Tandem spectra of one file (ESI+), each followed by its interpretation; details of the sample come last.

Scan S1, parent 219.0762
104.0494 17 C7H6N+
131.0602 34 C8H7N2+
132.0442 25 C8H6NO+
136.9399 6
159.0549 100 C9H7N2O+
177.0652 11 C9H9N2O2+
-> C11H11N2O3+; most likely C11H10N2O3 as [M+H]+. No structure assigned. Estimated probability 0.91. RT = 0.8 min

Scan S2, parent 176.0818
95.0491 3
104.0494 20 C7H6N+
118.0862 23
120.0632 5
131.0602 42 C8H7N2+
132.0443 19 C8H6NO+
159.0549 100 C9H7N2O+
176.0815 6 C9H10N3O+ (precursor)
-> C9H10N3O+; most likely C9H9N3O as [M+H]+. No structure assigned. Estimated probability 0.73. RT = 0.8 min

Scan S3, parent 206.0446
101.0083 8
104.0494 10 C7H6N+
105.0527 5
119.0189 15
131.0604 5
132.0442 100 C8H6NO+
132.0633 14
133.0474 8
142.0347 15
159.0549 6
160.0390 41 C9H6NO2+
160.0582 50
161.0705 4
162.0791 10
178.0495 16 C9H8NO3+
188.0338 10 C10H6NO3+
188.0533 17
-> C10H8NO4+; most likely C10H7NO4 as [M+H]+. No structure assigned. Estimated probability 0.99. RT = 0.9 min

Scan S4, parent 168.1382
70.0650 3
93.0697 4 C7H9+
94.0648 4
110.0964 100 C7H12N+
150.0542 5
168.1379 49 C10H18NO+ (precursor)
-> Ion formula C10H18NO+; adduct and structure open. Estimated probability 0.99. RT = 0.9 min

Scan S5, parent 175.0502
51.0808 5
61.9049 6
65.0244 5
85.0342 7
92.0494 27 C6H6N+
117.0575 6
119.0602 100 C7H7N2+
120.0438 19 C7H6NO+
147.0550 65 C8H7N2O+
175.0497 92 C9H7N2O2+ (precursor)
-> C9H7N2O2+; most likely C9H6N2O2 as [M+H]+. No structure assigned. Estimated probability 0.83. RT = 0.9 min.
Chance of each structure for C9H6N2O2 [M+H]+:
Toluene diisocyanate, Cc1ccc(N=C=O)cc1N=C=O 0.27
5-[(E)-(5-oxopyrrol-2-ylidene)methyl]pyrrol-2-one, O=C1C=CC(C=C2C=CC(=O)N2)=N1 0.04
6-methylquinoxaline-5,8-dione, CC1=CC(=O)c2nccnc2C1=O 0.03
something else 0.66

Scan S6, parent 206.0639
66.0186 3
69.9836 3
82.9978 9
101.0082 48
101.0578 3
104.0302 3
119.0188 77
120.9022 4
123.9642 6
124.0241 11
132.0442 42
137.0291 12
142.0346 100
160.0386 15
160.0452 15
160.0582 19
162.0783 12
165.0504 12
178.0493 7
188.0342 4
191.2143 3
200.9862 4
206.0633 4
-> Not annotated. RT = 1.0 min

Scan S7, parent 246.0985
97.0396 7 C4H5N2O+
98.0429 3
102.0913 11
106.0731 3
123.0261 3
124.0294 5
150.0771 78 C6H8N5+
167.0719 5
168.0554 4
185.0823 3
200.0929 3
210.0771 3
228.0878 100 C11H10N5O+
246.0986 7 C11H12N5O2+ (precursor)
-> C11H12N5O2+; most likely C11H11N5O2 as [M+H]+. No structure assigned. Estimated probability 0.75. RT = 1.2 min

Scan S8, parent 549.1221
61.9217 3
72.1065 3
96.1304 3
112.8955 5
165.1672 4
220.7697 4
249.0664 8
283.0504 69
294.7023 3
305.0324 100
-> No annotation. RT = 1.3 min

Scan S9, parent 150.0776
82.0399 5 C3H4N3+
92.0243 1 C4H2N3+
94.0398 1 C4H4N3+
96.0556 5 C4H6N3+
106.0400 1 C5H4N3+
108.0430 4 C4H4N4+•
108.0555 1 C5H6N3+
109.0508 5 C4H5N4+
123.0663 10 C5H7N4+
133.0507 10 C6H5N4+
134.0460 1 C5H4N5+
135.0538 2
150.0771 100 C6H8N5+ (precursor)
-> Ion formula C6H8N5+; adduct and structure open. Likely class: Imidazopyrimidines. Estimated probability 1.00. RT = 1.3 min

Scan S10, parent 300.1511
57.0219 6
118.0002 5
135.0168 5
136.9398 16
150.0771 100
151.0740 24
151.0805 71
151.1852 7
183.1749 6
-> Unknown. RT = 1.4 min

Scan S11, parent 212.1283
93.0699 3
94.0652 3
107.0855 3
108.0807 15 C7H10N+
110.0964 53 C7H12N+
112.0756 4 C6H10NO+
136.0755 6 C8H10NO+
154.0860 100 C8H12NO2+
212.1276 69 C11H18NO3+ (precursor)
-> C11H18NO3+; most likely C11H17NO3 as [M+H]+. No structure assigned. Estimated probability 0.84. RT = 1.5 min

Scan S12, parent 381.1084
162.0544 3
190.0493 3
232.0750 4
257.0703 22 C17H9N2O+
258.0780 5
261.1013 4
271.0858 30 C18H11N2O+
273.1013 8 C18H13N2O+
275.0807 18 C17H11N2O2+
276.0879 5
289.0965 30 C18H13N2O2+
299.0807 6 C19H11N2O2+
317.0911 34 C19H13N2O3+
335.1018 100 C19H15N2O4+
-> C20H17N2O6+; most likely C20H16N2O6 as [M+H]+. No structure assigned. Estimated probability 0.89. RT = 1.5 min

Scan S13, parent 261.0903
85.0394 5 C3H5N2O+
92.0162 3
93.0698 4
95.0853 5 C7H11+
97.0396 27 C4H5N2O+
135.0801 5 C9H11O+
137.0415 3
153.1019 26 C8H13N2O+
163.0862 5 C9H11N2O+
200.0737 4
215.0846 16 C9H15N2O2S+
243.0792 100 C10H15N2O3S+
261.0897 3 C10H17N2O4S+ (precursor)
-> C10H17N2O4S+; most likely C10H16N2O4S as [M+H]+. No structure assigned. Likely class: Biotin and derivatives. Estimated probability 0.99. RT = 1.6 min.
Chance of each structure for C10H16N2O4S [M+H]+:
Biotin sulfoxide, O=C(O)CCCCC1C2NC(=O)NC2C[S+]1[O-] 0.46
something else 0.54

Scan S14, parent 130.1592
74.0962 20 C4H12N+
85.0395 11
130.1589 100 C8H20N+ (precursor)
-> Ion formula C8H20N+; adduct and structure open. Possibly formed in the source. Estimated probability 0.93. RT = 1.6 min

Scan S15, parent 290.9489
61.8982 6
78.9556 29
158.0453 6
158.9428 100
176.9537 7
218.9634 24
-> Not annotated. RT = 1.7 min

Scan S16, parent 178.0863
89.9198 3
91.0542 100 C7H7+
115.9811 3
119.0490 57 C8H7O+
169.8260 4
178.0860 31 C10H12NO2+ (precursor)
-> Ion formula C10H12NO2+; adduct and structure open. Estimated probability 1.00. RT = 1.9 min

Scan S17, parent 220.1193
71.0492 6 C4H7O+
133.0508 3
150.0771 68 C6H8N5+
162.0771 13 C7H8N5+
202.1088 3 C10H12N5+
220.1187 100 C10H14N5O+ (precursor)
-> Ion formula C10H14N5O+; adduct and structure open. Estimated probability 1.00. RT = 2.5 min

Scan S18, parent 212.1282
51.0261 4
55.0146 3
73.9463 4
108.0806 8 C7H10N+
110.0964 100 C7H12N+
154.0861 38 C8H12NO2+
155.9611 3
160.9982 3
212.1278 51 C11H18NO3+ (precursor)
-> Ion formula C11H18NO3+; adduct and structure open. Estimated probability 0.99. RT = 3.5 min

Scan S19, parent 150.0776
80.8811 1
82.0398 6 C3H4N3+
96.0554 6 C4H6N3+
108.0430 5 C4H4N4+•
109.0508 5 C4H5N4+
114.9292 2
123.0664 14 C5H7N4+
133.0508 13 C6H5N4+
135.0537 3
145.8089 2
150.0772 100 C6H8N5+ (precursor)
-> Ion formula C6H8N5+; adduct and structure open. Likely class: Imidazopyrimidines. Estimated probability 1.00. RT = 3.5 min

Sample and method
Acquired on: Thermo Fusion
Run details: run type: standard; method: positive ion mode; material: metabolite standards
Study: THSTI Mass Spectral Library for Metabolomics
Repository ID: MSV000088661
